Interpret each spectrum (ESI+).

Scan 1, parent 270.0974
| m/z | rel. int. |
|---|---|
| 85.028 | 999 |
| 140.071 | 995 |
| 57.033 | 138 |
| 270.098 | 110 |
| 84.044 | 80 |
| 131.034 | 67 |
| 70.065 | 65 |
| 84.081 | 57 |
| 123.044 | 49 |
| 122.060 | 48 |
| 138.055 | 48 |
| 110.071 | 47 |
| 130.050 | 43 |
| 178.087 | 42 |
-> Composition C12H16NO6+; not identified further. Likely class: Carboxylic acids and derivatives. Estimated probability 1.00. RT 76 s.
Peaks: m/z 270.098 C12H16NO6+ (precursor); m/z 178.087 C10H12NO2+ (C2H4O4 lost); m/z 140.071 C7H10NO2+; m/z 138.055 C7H8NO2+; m/z 131.034 C5H7O4+; m/z 130.050 C5H8NO3+; m/z 123.044 C7H7O2+; m/z 122.060 C7H8NO+; m/z 85.028 C4H5O2+; m/z 84.081 C5H10N+; m/z 84.044 C4H6NO+; m/z 70.065 C4H8N+; m/z 57.033 C3H5O+

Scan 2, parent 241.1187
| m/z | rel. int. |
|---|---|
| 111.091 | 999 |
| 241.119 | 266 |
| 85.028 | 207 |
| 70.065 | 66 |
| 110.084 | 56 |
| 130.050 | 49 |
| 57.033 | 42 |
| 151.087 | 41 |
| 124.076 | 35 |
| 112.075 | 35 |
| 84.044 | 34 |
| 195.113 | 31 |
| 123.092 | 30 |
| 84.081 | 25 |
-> Composition C11H17N2O4+; not identified further. Likely class: Carboxylic acids and derivatives. Estimated probability 0.98. RT 75 s.
Possible structures for C11H16N2O4 [M+H]+ (probability): 0.10 Cc1nc(C)n(C(CCC(=O)O)C(=O)O)c1C (in silico); 0.90 not listed
Peaks: m/z 241.119 C11H17N2O4+ (precursor); m/z 151.087 C8H11N2O+ (C3H6O3 lost); m/z 130.050 C5H8NO3+; m/z 111.091 C6H11N2+; m/z 85.028 C4H5O2+; m/z 70.065 C4H8N+; m/z 57.033 C3H5O+

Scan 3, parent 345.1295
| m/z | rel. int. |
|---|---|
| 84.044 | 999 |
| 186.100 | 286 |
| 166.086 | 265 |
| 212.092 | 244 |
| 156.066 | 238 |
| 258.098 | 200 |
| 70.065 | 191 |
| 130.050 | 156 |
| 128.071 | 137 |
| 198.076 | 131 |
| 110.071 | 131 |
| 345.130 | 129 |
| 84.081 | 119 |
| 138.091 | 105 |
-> Ion formula probably C14H21N2O8+. Likely class: Carboxylic acids and derivatives. Estimated probability 0.89. RT 74 s.
Peaks: m/z 345.130 C14H21N2O8+ (precursor); m/z 212.092 C10H14NO4+; m/z 198.076 C9H12NO4+; m/z 166.086 C9H12NO2+; m/z 156.066 C7H10NO3+; m/z 138.091 C8H12NO+; m/z 130.050 C5H8NO3+; m/z 128.071 C6H10NO2+; m/z 84.081 C5H10N+; m/z 84.044 C4H6NO+; m/z 70.065 C4H8N+

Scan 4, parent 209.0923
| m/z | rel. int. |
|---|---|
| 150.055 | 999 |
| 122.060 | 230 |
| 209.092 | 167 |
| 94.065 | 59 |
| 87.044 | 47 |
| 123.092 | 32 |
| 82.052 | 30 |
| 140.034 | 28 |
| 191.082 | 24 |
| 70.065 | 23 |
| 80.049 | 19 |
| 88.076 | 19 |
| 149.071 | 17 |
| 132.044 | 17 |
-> Composition C10H13N2O3+; not identified further. Estimated probability 1.00. RT 76 s.
Peaks: m/z 209.092 C10H13N2O3+ (precursor); m/z 150.055 C8H8NO2+ (C2H5NO lost); m/z 122.060 C7H8NO+ (C3H5NO2 lost); m/z 94.065 C6H8N+; m/z 87.044 C4H7O2+

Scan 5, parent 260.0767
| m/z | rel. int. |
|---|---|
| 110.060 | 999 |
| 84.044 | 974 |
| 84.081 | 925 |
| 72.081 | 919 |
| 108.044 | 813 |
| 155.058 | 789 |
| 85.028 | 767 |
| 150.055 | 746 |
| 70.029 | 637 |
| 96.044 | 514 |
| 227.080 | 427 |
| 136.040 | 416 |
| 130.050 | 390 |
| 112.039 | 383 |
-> Composition C10H14NO7+; not identified further. Estimated probability 0.97. RT 75 s.
Peaks: m/z 155.058 C7H9NO3+•; m/z 150.055 C8H8NO2+; m/z 136.040 C7H6NO2+; m/z 130.050 C5H8NO3+; m/z 112.039 C5H6NO2+; m/z 110.060 C6H8NO+; m/z 108.044 C6H6NO+; m/z 96.044 C5H6NO+; m/z 85.028 C4H5O2+; m/z 84.081 C5H10N+; m/z 84.044 C4H6NO+; m/z 72.081 C4H10N+; m/z 70.029 C3H4NO+

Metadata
Species: Amycolatopsis japonicum
MS platform: Orbitrap ID-X
Study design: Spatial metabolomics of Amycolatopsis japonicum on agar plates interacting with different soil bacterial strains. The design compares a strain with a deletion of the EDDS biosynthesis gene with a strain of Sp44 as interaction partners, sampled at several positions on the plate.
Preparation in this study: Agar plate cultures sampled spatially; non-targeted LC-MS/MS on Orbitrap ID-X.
Genotype: EDDS gene deletion mutant
Setting: agar plate
Project: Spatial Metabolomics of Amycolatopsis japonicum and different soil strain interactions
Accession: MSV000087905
